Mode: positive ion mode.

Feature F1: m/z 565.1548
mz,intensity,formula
427.1026,100,C22H19O9+
409.0917,99,
511.1234,93,C26H23O11+
379.0813,70,
391.0804,54,
481.1114,50,
529.1337,49,C26H25O12+
499.1243,43,C25H23O11+
433.0909,37,C24H17O8+
325.0698,34,
349.0702,31,
493.1114,24,
547.1465,24,
475.1044,22,C26H19O9+
Assignment: Isoschaftoside, C26H28O14, [M+H]+, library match (level 2). SMILES O=c1cc(-c2ccc(O)cc2)oc2c(C3OC(CO)C(O)C(O)C3O)c(O)c(C3OCC(O)C(O)C3O)c(O)c12 Alternative with the same formula: Schaftoside (O=c1cc(-c2ccc(O)cc2)oc2c(C3OCC(O)C(O)C3O)c(O)c(C3OC(CO)C(O)C(O)C3O)c(O)c12). Belongs to Flavonoids. RT = 212 s

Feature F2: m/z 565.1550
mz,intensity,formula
427.1027,100,C22H19O9+
409.0916,90,
511.1239,86,C26H23O11+
379.0809,69,
391.0817,53,
481.1139,50,C25H21O10+
529.1334,38,C26H25O12+
433.0919,32,C24H17O8+
499.1233,28,C25H23O11+
349.0694,27,
325.0703,27,C18H13O6+
493.1127,22,C26H21O10+
547.1454,19,
463.1020,18,C25H19O9+
Assignment: Neutral formula C26H28O14 ([M+H]+); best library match Isoschaftoside, SMILES c1(O)c(C2OCC(O)C(O)C2O)c(O)c(C2OC(CO)C(O)C(O)C2O)c2oc(-c3ccc(O)cc3)cc(=O)c12. Ambiguous: Schaftoside (O=c1cc(-c2ccc(O)cc2)oc2c(C3OCC(O)C(O)C3O)c(O)c(C3OC(CO)C(O)C(O)C3O)c(O)c12) fits too. Belongs to Flavonoids. RT = 213 s

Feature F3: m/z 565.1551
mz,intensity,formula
427.1023,100,C22H19O9+
409.0917,92,
511.1236,80,C26H23O11+
379.0812,59,
391.0812,52,
481.1130,47,C25H21O10+
433.0917,37,C24H17O8+
349.0710,36,
529.1337,34,C26H25O12+
325.0699,34,C18H13O6+
499.1238,27,C25H23O11+
493.1134,25,C26H21O10+
295.0602,20,C17H11O5+
337.0700,17,C19H13O6+
Assignment: Level 2: Isoschaftoside | C26H28O14 | [M+H]+ | O=c1cc(-c2ccc(O)cc2)oc2c(C3OC(CO)C(O)C(O)C3O)c(O)c(C3OCC(O)C(O)C3O)c(O)c12 The isomer Schaftoside (O=c1cc(-c2ccc(O)cc2)oc2c(C3OCC(O)C(O)C3O)c(O)c(C3OC(CO)C(O)C(O)C3O)c(O)c12) fits about as well. Compound class: Phenylpropanoids and polyketides > Flavonoids. RT = 214 s

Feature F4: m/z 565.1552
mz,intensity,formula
409.0918,100,
427.1022,91,C22H19O9+
511.1239,72,C26H23O11+
379.0811,69,
391.0809,56,
481.1132,46,C25H21O10+
529.1339,43,C26H25O12+
433.0916,35,C24H17O8+
325.0701,32,C18H13O6+
499.1227,31,C25H23O11+
349.0707,29,
493.1127,21,C26H21O10+
547.1443,17,
457.1112,17,
Assignment: Neutral formula C26H28O14 ([M+H]+); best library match Isoschaftoside, SMILES O=c1cc(-c2ccc(O)cc2)oc2c(C3OC(CO)C(O)C(O)C3O)c(O)c(C3OCC(O)C(O)C3O)c(O)c12. The isomer Schaftoside (O=c1cc(-c2ccc(O)cc2)oc2c(C3OCC(O)C(O)C3O)c(O)c(C3OC(CO)C(O)C(O)C3O)c(O)c12) fits about as well. (Phenylpropanoids and polyketides / Flavonoids). RT = 215 s

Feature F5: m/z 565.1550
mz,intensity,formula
427.1026,100,C22H19O9+
409.0916,99,
511.1237,88,C26H23O11+
379.0810,76,
391.0811,57,
481.1145,50,C25H21O10+
529.1346,44,C26H25O12+
433.0917,40,C24H17O8+
499.1234,37,C25H23O11+
349.0708,33,
325.0701,28,C18H13O6+
493.1125,24,C26H21O10+
337.0707,21,C19H13O6+
307.0596,20,C18H11O5+
Assignment: [M+H]+ of Isoschaftoside (C26H28O14); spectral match. O=c1cc(-c2ccc(O)cc2)oc2c(C3OC(CO)C(O)C(O)C3O)c(O)c(C3OCC(O)C(O)C3O)c(O)c12 Could also be Schaftoside (O=c1cc(-c2ccc(O)cc2)oc2c(C3OCC(O)C(O)C3O)c(O)c(C3OC(CO)C(O)C(O)C3O)c(O)c12). (Phenylpropanoids and polyketides / Flavonoids). RT = 217 s

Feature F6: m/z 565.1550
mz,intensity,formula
427.1026,100,C22H19O9+
409.0915,98,
511.1232,79,C26H23O11+
379.0811,70,
481.1128,61,C25H21O10+
391.0808,60,
529.1342,45,C26H25O12+
433.0917,35,C24H17O8+
499.1234,32,C25H23O11+
325.0707,31,C18H13O6+
349.0706,31,
493.1140,21,C26H21O10+
475.1034,20,C26H19O9+
463.1029,18,C25H19O9+
Assignment: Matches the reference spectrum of Isoschaftoside. Formula C26H28O14, ion [M+H]+, structure O=c1cc(-c2ccc(O)cc2)oc2c(C3OC(CO)C(O)C(O)C3O)c(O)c(C3OCC(O)C(O)C3O)c(O)c12. The isomer Schaftoside (O=c1cc(-c2ccc(O)cc2)oc2c(C3OCC(O)C(O)C3O)c(O)c(C3OC(CO)C(O)C(O)C3O)c(O)c12) fits about as well. Class: Flavonoids. RT = 217 s

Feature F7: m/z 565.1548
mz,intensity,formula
409.0918,100,
427.1024,94,C22H19O9+
511.1231,70,C26H23O11+
379.0807,66,
391.0815,55,
481.1133,42,C25H21O10+
529.1345,39,C26H25O12+
433.0918,33,C24H17O8+
499.1234,31,C25H23O11+
349.0704,30,
325.0705,30,C18H13O6+
493.1128,22,C26H21O10+
337.0704,21,C19H13O6+
295.0597,21,C17H11O5+
Assignment: [M+H]+ of Isoschaftoside (C26H28O14); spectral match. O=c1cc(-c2ccc(O)cc2)oc2c(C3OC(CO)C(O)C(O)C3O)c(O)c(C3OCC(O)C(O)C3O)c(O)c12 The isomer Schaftoside (O=c1cc(-c2ccc(O)cc2)oc2c(C3OCC(O)C(O)C3O)c(O)c(C3OC(CO)C(O)C(O)C3O)c(O)c12) fits about as well. Belongs to Phenylpropanoids and polyketides / Flavonoids. RT = 218 s

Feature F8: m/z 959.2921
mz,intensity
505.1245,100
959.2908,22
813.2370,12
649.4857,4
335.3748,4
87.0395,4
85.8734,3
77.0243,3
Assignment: No confident match or formula. RT = 219 s

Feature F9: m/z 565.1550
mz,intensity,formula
409.0919,100,
427.1026,96,C22H19O9+
511.1237,73,C26H23O11+
379.0811,69,
391.0809,60,
481.1134,47,C25H21O10+
529.1336,42,C26H25O12+
433.0923,36,C24H17O8+
349.0709,31,
499.1232,31,C25H23O11+
325.0699,28,C18H13O6+
493.1127,24,C26H21O10+
463.1040,19,C25H19O9+
295.0589,19,
Assignment: Level 2: Isoschaftoside | C26H28O14 | [M+H]+ | O=c1cc(-c2ccc(O)cc2)oc2c(C3OC(CO)C(O)C(O)C3O)c(O)c(C3OCC(O)C(O)C3O)c(O)c12 The isomer Schaftoside (O=c1cc(-c2ccc(O)cc2)oc2c(C3OCC(O)C(O)C3O)c(O)c(C3OC(CO)C(O)C(O)C3O)c(O)c12) fits about as well. Class: Phenylpropanoids and polyketides > Flavonoids. RT = 219 s

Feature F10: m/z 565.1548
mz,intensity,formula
409.0919,100,
427.1025,95,C22H19O9+
511.1238,84,C26H23O11+
379.0813,68,
391.0813,57,
481.1127,49,C25H21O10+
325.0703,38,C18H13O6+
433.0916,37,C24H17O8+
529.1336,36,C26H25O12+
499.1236,33,C25H23O11+
349.0708,31,
493.1116,23,C26H21O10+
457.1120,20,C23H21O10+
337.0709,20,C19H13O6+
Assignment: [M+H]+ of Isoschaftoside (C26H28O14); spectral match. O=c1cc(-c2ccc(O)cc2)oc2c(C3OC(CO)C(O)C(O)C3O)c(O)c(C3OCC(O)C(O)C3O)c(O)c12 The isomer Schaftoside (O=c1cc(-c2ccc(O)cc2)oc2c(C3OCC(O)C(O)C3O)c(O)c(C3OC(CO)C(O)C(O)C3O)c(O)c12) fits about as well. Compound class: Flavonoids. RT = 221 s

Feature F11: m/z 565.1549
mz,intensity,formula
427.1026,100,C22H19O9+
409.0917,90,
511.1238,78,C26H23O11+
379.0811,65,
391.0807,55,
481.1132,52,C25H21O10+
529.1332,36,C26H25O12+
433.0920,35,C24H17O8+
325.0704,34,C18H13O6+
499.1239,32,C25H23O11+
349.0706,26,
493.1128,20,C26H21O10+
547.1433,19,
337.0690,18,
Assignment: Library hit: Isoschaftoside; C26H28O14; [M+H]+; O=c1cc(-c2ccc(O)cc2)oc2c(C3OC(CO)C(O)C(O)C3O)c(O)c(C3OCC(O)C(O)C3O)c(O)c12. Could also be Schaftoside (O=c1cc(-c2ccc(O)cc2)oc2c(C3OCC(O)C(O)C3O)c(O)c(C3OC(CO)C(O)C(O)C3O)c(O)c12). Belongs to Phenylpropanoids and polyketides > Flavonoids. RT = 222 s

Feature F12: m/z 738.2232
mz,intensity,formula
315.0498,100,C16H11O7+
477.1028,21,C22H21O12+
430.1138,12,C21H20NO9+
386.1245,3,
Assignment: C33H40NO18+; most likely C33H39NO18 as [M+H]+. No structure assigned. Class: Flavonoids. RT = 224 s.
Candidates for C33H39NO18 [M+H]+, with the chance of each: CC1OC(OCC2OC(Oc3c(-c4ccc(O)c(O)c4)oc4c(CN5CCCC5C(=O)O)c(O)cc(O)c4c3=O)C(O)C(O)C2O)C(O)C(O)C1O (in silico): 13%; other: 87%

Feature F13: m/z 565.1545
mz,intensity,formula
409.0918,100,
427.1026,98,C22H19O9+
511.1239,84,C26H23O11+
379.0810,62,
481.1132,59,C25H21O10+
391.0812,58,
529.1338,41,C26H25O12+
433.0920,35,C24H17O8+
499.1229,32,C25H23O11+
349.0706,31,
325.0702,31,C18H13O6+
493.1133,26,C26H21O10+
295.0598,21,C17H11O5+
463.1015,20,C25H19O9+
Assignment: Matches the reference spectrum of Isoschaftoside. Formula C26H28O14, ion [M+H]+, structure O=c1cc(-c2ccc(O)cc2)oc2c(C3OC(CO)C(O)C(O)C3O)c(O)c(C3OCC(O)C(O)C3O)c(O)c12. Ambiguous: Schaftoside (O=c1cc(-c2ccc(O)cc2)oc2c(C3OCC(O)C(O)C3O)c(O)c(C3OC(CO)C(O)C(O)C3O)c(O)c12) fits too. Class: Phenylpropanoids and polyketides > Flavonoids. RT = 224 s

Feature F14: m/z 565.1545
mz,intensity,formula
427.1026,100,C22H19O9+
409.0918,98,
511.1238,78,C26H23O11+
379.0812,63,
391.0810,59,
481.1130,52,C25H21O10+
529.1348,38,C26H25O12+
433.0924,33,C24H17O8+
499.1230,32,C25H23O11+
349.0706,31,
493.1122,25,C26H21O10+
325.0707,24,C18H13O6+
457.1095,18,
337.0693,17,
Assignment: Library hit: Isoschaftoside; C26H28O14; [M+H]+; O=c1cc(-c2ccc(O)cc2)oc2c(C3OC(CO)C(O)C(O)C3O)c(O)c(C3OCC(O)C(O)C3O)c(O)c12. The isomer Schaftoside (O=c1cc(-c2ccc(O)cc2)oc2c(C3OCC(O)C(O)C3O)c(O)c(C3OC(CO)C(O)C(O)C3O)c(O)c12) fits about as well. Class: Flavonoids. RT = 225 s

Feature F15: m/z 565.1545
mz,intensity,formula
409.0918,100,
427.1024,95,C22H19O9+
511.1237,82,C26H23O11+
379.0812,62,
391.0810,58,
481.1133,53,C25H21O10+
529.1340,44,C26H25O12+
433.0917,35,C24H17O8+
325.0705,33,C18H13O6+
499.1231,31,C25H23O11+
349.0702,28,
493.1134,25,C26H21O10+
337.0708,19,C19H13O6+
295.0597,18,C17H11O5+
Assignment: [M+H]+ of Isoschaftoside (C26H28O14); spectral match. OC1C(O)COC(c2c(O)c(C3OC(CO)C(O)C(O)C3O)c3oc(-c4ccc(O)cc4)cc(=O)c3c2O)C1O Ambiguous: Schaftoside (O=c1cc(-c2ccc(O)cc2)oc2c(C3OCC(O)C(O)C3O)c(O)c(C3OC(CO)C(O)C(O)C3O)c(O)c12) fits too. Compound class: Phenylpropanoids and polyketides > Flavonoids. RT = 227 s

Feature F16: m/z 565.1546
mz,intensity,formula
427.1026,100,C22H19O9+
409.0919,97,
511.1235,82,C26H23O11+
379.0811,65,
391.0807,57,
481.1126,52,C25H21O10+
529.1342,39,C26H25O12+
433.0909,33,C24H17O8+
325.0703,32,C18H13O6+
349.0703,30,
499.1239,29,C25H23O11+
547.1459,22,
493.1125,21,C26H21O10+
337.0708,18,C19H13O6+
Assignment: [M+H]+, C26H28O14, O=c1cc(-c2ccc(O)cc2)oc2c(C3OC(CO)C(O)C(O)C3O)c(O)c(C3OCC(O)C(O)C3O)c(O)c12, Isoschaftoside [level 2] The spectrum does not separate it from Schaftoside (O=c1cc(-c2ccc(O)cc2)oc2c(C3OCC(O)C(O)C3O)c(O)c(C3OC(CO)C(O)C(O)C3O)c(O)c12). Class: Phenylpropanoids and polyketides > Flavonoids. RT = 228 s

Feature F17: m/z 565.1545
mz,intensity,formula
427.1027,100,C22H19O9+
409.0917,94,
511.1233,87,C26H23O11+
379.0809,65,
391.0811,55,
481.1134,54,C25H21O10+
529.1338,42,C26H25O12+
499.1229,34,C25H23O11+
349.0706,32,
433.0918,31,C24H17O8+
325.0707,27,C18H13O6+
493.1136,25,C26H21O10+
547.1450,19,
337.0695,17,
Assignment: Putatively Isoschaftoside (C26H28O14, [M+H]+): C1(O)C(O)COC(c2c(O)c(C3OC(CO)C(O)C(O)C3O)c3oc(-c4ccc(O)cc4)cc(=O)c3c2O)C1O The isomer Schaftoside (O=c1cc(-c2ccc(O)cc2)oc2c(C3OCC(O)C(O)C3O)c(O)c(C3OC(CO)C(O)C(O)C3O)c(O)c12) fits about as well. (Phenylpropanoids and polyketides / Flavonoids). RT = 229 s

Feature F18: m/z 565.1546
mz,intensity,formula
427.1024,100,C22H19O9+
409.0920,85,
511.1239,76,C26H23O11+
379.0811,62,
391.0807,51,
481.1122,49,C25H21O10+
529.1336,42,C26H25O12+
433.0920,30,C24H17O8+
325.0707,28,C18H13O6+
499.1237,27,C25H23O11+
349.0703,26,
493.1133,22,C26H21O10+
337.0702,19,C19H13O6+
547.1458,18,
Assignment: C26H28O14, seen as [M+H]+. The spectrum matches Isoschaftoside, O=c1cc(-c2ccc(O)cc2)oc2c(C3OC(CO)C(O)C(O)C3O)c(O)c(C3OCC(O)C(O)C3O)c(O)c12 (MSI level 2). Could also be Schaftoside (O=c1cc(-c2ccc(O)cc2)oc2c(C3OCC(O)C(O)C3O)c(O)c(C3OC(CO)C(O)C(O)C3O)c(O)c12). Compound class: Flavonoids. RT = 231 s

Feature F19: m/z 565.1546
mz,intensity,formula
427.1024,100,C22H19O9+
409.0916,85,
511.1237,79,C26H23O11+
391.0811,60,
379.0809,55,
481.1127,51,C25H21O10+
529.1348,47,C26H25O12+
433.0908,34,C24H17O8+
499.1228,32,C25H23O11+
325.0704,28,C18H13O6+
349.0706,27,
493.1126,25,C26H21O10+
547.1453,18,
475.1043,17,C26H19O9+
Assignment: C26H28O14, seen as [M+H]+. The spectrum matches Isoschaftoside, O=c1cc(-c2ccc(O)cc2)oc2c(C3OC(CO)C(O)C(O)C3O)c(O)c(C3OCC(O)C(O)C3O)c(O)c12 (MSI level 2). Ambiguous: Schaftoside (O=c1cc(-c2ccc(O)cc2)oc2c(C3OCC(O)C(O)C3O)c(O)c(C3OC(CO)C(O)C(O)C3O)c(O)c12) fits too. (Phenylpropanoids and polyketides > Flavonoids). RT = 232 s

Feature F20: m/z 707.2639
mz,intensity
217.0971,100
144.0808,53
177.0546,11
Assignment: Unknown. RT = 233 s

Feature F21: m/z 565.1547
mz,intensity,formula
427.1023,100,C22H19O9+
409.0916,89,
511.1237,83,C26H23O11+
379.0815,56,
391.0807,51,
481.1128,48,C25H21O10+
529.1337,39,C26H25O12+
499.1227,36,C25H23O11+
433.0918,30,C24H17O8+
325.0704,28,C18H13O6+
349.0707,27,
493.1127,24,C26H21O10+
295.0596,19,C17H11O5+
463.1024,16,C25H19O9+
Assignment: Neutral formula C26H28O14 ([M+H]+); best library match Isoschaftoside, SMILES O=c1cc(-c2ccc(O)cc2)oc2c(C3OC(CO)C(O)C(O)C3O)c(O)c(C3OCC(O)C(O)C3O)c(O)c12. The spectrum does not separate it from Schaftoside (O=c1cc(-c2ccc(O)cc2)oc2c(C3OCC(O)C(O)C3O)c(O)c(C3OC(CO)C(O)C(O)C3O)c(O)c12). Compound class: Phenylpropanoids and polyketides > Flavonoids. RT = 233 s

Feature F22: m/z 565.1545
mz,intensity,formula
427.1022,100,C22H19O9+
409.0918,93,
511.1240,84,C26H23O11+
379.0809,60,
391.0812,57,
481.1127,52,C25H21O10+
529.1351,41,C26H25O12+
433.0915,39,C24H17O8+
325.0701,33,C18H13O6+
349.0703,30,
499.1226,25,C25H23O11+
493.1119,24,C26H21O10+
547.1451,19,
307.0583,16,
Assignment: Putatively Isoschaftoside (C26H28O14, [M+H]+): O=c1cc(-c2ccc(O)cc2)oc2c(C3OC(CO)C(O)C(O)C3O)c(O)c(C3OCC(O)C(O)C3O)c(O)c12 Alternative with the same formula: Schaftoside (O=c1cc(-c2ccc(O)cc2)oc2c(C3OCC(O)C(O)C3O)c(O)c(C3OC(CO)C(O)C(O)C3O)c(O)c12). (Phenylpropanoids and polyketides > Flavonoids). RT = 235 s

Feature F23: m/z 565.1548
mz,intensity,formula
427.1028,100,C22H19O9+
409.0917,91,
511.1243,87,C26H23O11+
379.0809,72,
481.1137,54,C25H21O10+
391.0803,48,
529.1354,44,C26H25O12+
325.0708,30,C18H13O6+
433.0926,30,C24H17O8+
499.1242,29,C25H23O11+
349.0702,28,
493.1117,25,C26H21O10+
547.1455,19,
295.0591,18,
Assignment: [M+H]+, C26H28O14, O=c1cc(-c2ccc(O)cc2)oc2c(C3OC(CO)C(O)C(O)C3O)c(O)c(C3OCC(O)C(O)C3O)c(O)c12, Isoschaftoside [level 2] Could also be Schaftoside (O=c1cc(-c2ccc(O)cc2)oc2c(C3OCC(O)C(O)C3O)c(O)c(C3OC(CO)C(O)C(O)C3O)c(O)c12). (Flavonoids). RT = 236 s

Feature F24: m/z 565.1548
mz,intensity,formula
427.1026,100,C22H19O9+
409.0922,87,
511.1236,86,C26H23O11+
379.0807,77,
391.0803,59,
529.1348,51,C26H25O12+
481.1129,51,C25H21O10+
433.0921,45,C24H17O8+
325.0703,34,C18H13O6+
349.0722,34,
499.1216,33,
493.1119,28,C26H21O10+
445.0934,21,C25H17O8+
421.0926,21,C23H17O8+
Assignment: C26H28O14, seen as [M+H]+. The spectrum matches Isoschaftoside, O=c1cc(-c2ccc(O)cc2)oc2c(C3OC(CO)C(O)C(O)C3O)c(O)c(C3OCC(O)C(O)C3O)c(O)c12 (MSI level 2). Alternative with the same formula: Schaftoside (O=c1cc(-c2ccc(O)cc2)oc2c(C3OCC(O)C(O)C3O)c(O)c(C3OC(CO)C(O)C(O)C3O)c(O)c12). Belongs to Phenylpropanoids and polyketides / Flavonoids. RT = 237 s

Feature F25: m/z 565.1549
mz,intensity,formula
409.0923,100,
427.1028,98,C22H19O9+
511.1239,95,C26H23O11+
379.0809,66,
391.0803,60,
481.1136,53,C25H21O10+
529.1321,41,
349.0707,39,
433.0918,39,C24H17O8+
325.0692,30,
499.1237,30,C25H23O11+
493.1158,25,
457.1072,20,
463.1025,20,C25H19O9+
Assignment: Level 2: Isoschaftoside | C26H28O14 | [M+H]+ | C1(O)COC(c2c(O)c(C3OC(CO)C(O)C(O)C3O)c3oc(-c4ccc(O)cc4)cc(=O)c3c2O)C(O)C1O The isomer Schaftoside (O=c1cc(-c2ccc(O)cc2)oc2c(C3OCC(O)C(O)C3O)c(O)c(C3OC(CO)C(O)C(O)C3O)c(O)c12) fits about as well. Belongs to Flavonoids. RT = 238 s

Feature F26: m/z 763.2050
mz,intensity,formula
477.1581,100,C18H30NaO13+
763.2069,59,precursor
331.0998,27,C12H20NaO9+
174.8021,4,
176.1566,4,
518.3074,3,
85.0290,3,
Assignment: [M+Na]+ of C33H40O19: Clitorin, CC1OC(OCC2OC(Oc3c(-c4ccc(O)cc4)oc4cc(O)cc(O)c4c3=O)C(OC3OC(C)C(O)C(O)C3O)C(O)C2O)C(O)C(O)C1O, or an isomer much like it. Class: Flavonoids. RT = 238 s.
Candidates for C33H40O19 [M+Na]+, with the chance of each: Clitorin, CC1OC(OCC2OC(Oc3c(-c4ccc(O)cc4)oc4cc(O)cc(O)c4c3=O)C(OC3OC(C)C(O)C(O)C3O)C(O)C2O)C(O)C(O)C1O: 22%; CC1OC(OCC2OC(Oc3c(-c4ccc(O)cc4)oc4cc(O)cc(O)c4c3=O)C(O)C(OC3OC(C)C(O)C(O)C3O)C2O)C(O)C(O)C1O: 9%; other: 69%

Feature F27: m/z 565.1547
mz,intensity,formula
427.1015,100,C22H19O9+
409.0923,88,
511.1241,84,C26H23O11+
379.0817,71,
481.1130,70,C25H21O10+
391.0807,56,
433.0922,45,C24H17O8+
529.1344,39,C26H25O12+
499.1237,34,C25H23O11+
325.0719,29,C18H13O6+
493.1141,29,C26H21O10+
349.0705,26,
547.1448,22,
337.0697,21,
Assignment: Isoschaftoside, C26H28O14, [M+H]+, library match (level 2). SMILES O=c1cc(-c2ccc(O)cc2)oc2c(C3OC(CO)C(O)C(O)C3O)c(O)c(C3OCC(O)C(O)C3O)c(O)c12 The isomer Schaftoside (O=c1cc(-c2ccc(O)cc2)oc2c(C3OCC(O)C(O)C3O)c(O)c(C3OC(CO)C(O)C(O)C3O)c(O)c12) fits about as well. (Flavonoids). RT = 240 s

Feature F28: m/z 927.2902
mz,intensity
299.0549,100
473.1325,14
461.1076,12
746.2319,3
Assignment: No confident match or formula. RT = 240 s

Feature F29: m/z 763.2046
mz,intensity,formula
477.1581,100,C18H30NaO13+
763.2056,60,precursor
331.0994,23,C12H20NaO9+
617.1439,5,
308.0293,4,
309.0354,3,
Assignment: [M+Na]+ of C33H40O19: Clitorin, CC1OC(OCC2OC(Oc3c(-c4ccc(O)cc4)oc4cc(O)cc(O)c4c3=O)C(OC3OC(C)C(O)C(O)C3O)C(O)C2O)C(O)C(O)C1O, or an isomer much like it. Class: Flavonoids. RT = 241 s.
Candidates for C33H40O19 [M+Na]+, with the chance of each: Clitorin, CC1OC(OCC2OC(Oc3c(-c4ccc(O)cc4)oc4cc(O)cc(O)c4c3=O)C(OC3OC(C)C(O)C(O)C3O)C(O)C2O)C(O)C(O)C1O: 22%; CC1OC(OCC2OC(Oc3c(-c4ccc(O)cc4)oc4cc(O)cc(O)c4c3=O)C(O)C(OC3OC(C)C(O)C(O)C3O)C2O)C(O)C(O)C1O: 9%; other: 69%

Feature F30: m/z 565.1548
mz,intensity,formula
427.1027,100,C22H19O9+
409.0920,91,
511.1246,83,C26H23O11+
379.0810,72,
391.0818,57,
481.1121,55,C25H21O10+
529.1315,44,
325.0707,37,C18H13O6+
499.1265,35,
433.0931,32,C24H17O8+
349.0708,32,
493.1117,28,C26H21O10+
547.1428,25,
457.1059,23,
Assignment: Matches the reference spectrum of Isoschaftoside. Formula C26H28O14, ion [M+H]+, structure O=c1cc(-c2ccc(O)cc2)oc2c(C3OC(CO)C(O)C(O)C3O)c(O)c(C3OCC(O)C(O)C3O)c(O)c12. The isomer Schaftoside (O=c1cc(-c2ccc(O)cc2)oc2c(C3OCC(O)C(O)C3O)c(O)c(C3OC(CO)C(O)C(O)C3O)c(O)c12) fits about as well. Compound class: Phenylpropanoids and polyketides > Flavonoids. RT = 241 s

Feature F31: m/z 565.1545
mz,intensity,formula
511.1238,100,C26H23O11+
427.1027,87,C22H19O9+
409.0916,87,
379.0813,57,
391.0811,55,
481.1137,51,C25H21O10+
529.1337,45,C26H25O12+
499.1241,41,C25H23O11+
349.0723,34,
433.0924,34,C24H17O8+
325.0712,32,C18H13O6+
493.1140,21,C26H21O10+
547.1447,21,
463.1039,19,C25H19O9+
Assignment: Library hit: Isoschaftoside; C26H28O14; [M+H]+; O=c1cc(-c2ccc(O)cc2)oc2c(C3OC(CO)C(O)C(O)C3O)c(O)c(C3OCC(O)C(O)C3O)c(O)c12. Could also be Schaftoside (O=c1cc(-c2ccc(O)cc2)oc2c(C3OCC(O)C(O)C3O)c(O)c(C3OC(CO)C(O)C(O)C3O)c(O)c12). Compound class: Phenylpropanoids and polyketides > Flavonoids. RT = 242 s

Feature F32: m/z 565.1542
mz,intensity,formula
511.1233,100,C26H23O11+
427.1024,91,C22H19O9+
409.0921,87,
379.0814,55,
391.0807,52,
481.1122,47,C25H21O10+
529.1322,35,
433.0928,28,C24H17O8+
493.1150,26,C26H21O10+
325.0698,24,
349.0710,23,
499.1216,21,
475.1065,19,
463.1013,16,C25H19O9+
Assignment: Level 2: Isoschaftoside | C26H28O14 | [M+H]+ | O=c1cc(-c2ccc(O)cc2)oc2c(C3OC(CO)C(O)C(O)C3O)c(O)c(C3OCC(O)C(O)C3O)c(O)c12 Could also be Schaftoside (O=c1cc(-c2ccc(O)cc2)oc2c(C3OCC(O)C(O)C3O)c(O)c(C3OC(CO)C(O)C(O)C3O)c(O)c12). Compound class: Phenylpropanoids and polyketides > Flavonoids. RT = 244 s

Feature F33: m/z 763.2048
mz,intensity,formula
477.1580,100,C18H30NaO13+
763.2053,49,precursor
331.0996,26,C12H20NaO9+
308.0295,3,
309.0378,3,
Assignment: [M+Na]+ of C33H40O19: Clitorin, CC1OC(OCC2OC(Oc3c(-c4ccc(O)cc4)oc4cc(O)cc(O)c4c3=O)C(OC3OC(C)C(O)C(O)C3O)C(O)C2O)C(O)C(O)C1O, or an isomer much like it. Class: Flavonoids. RT = 252 s.
Candidates for C33H40O19 [M+Na]+, with the chance of each: Clitorin, CC1OC(OCC2OC(Oc3c(-c4ccc(O)cc4)oc4cc(O)cc(O)c4c3=O)C(OC3OC(C)C(O)C(O)C3O)C(O)C2O)C(O)C(O)C1O: 22%; CC1OC(OCC2OC(Oc3c(-c4ccc(O)cc4)oc4cc(O)cc(O)c4c3=O)C(O)C(OC3OC(C)C(O)C(O)C3O)C2O)C(O)C(O)C1O: 9%; other: 69%

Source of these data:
Sample origin: Galega officinalis
MS platform: Orbitrap Fusion
This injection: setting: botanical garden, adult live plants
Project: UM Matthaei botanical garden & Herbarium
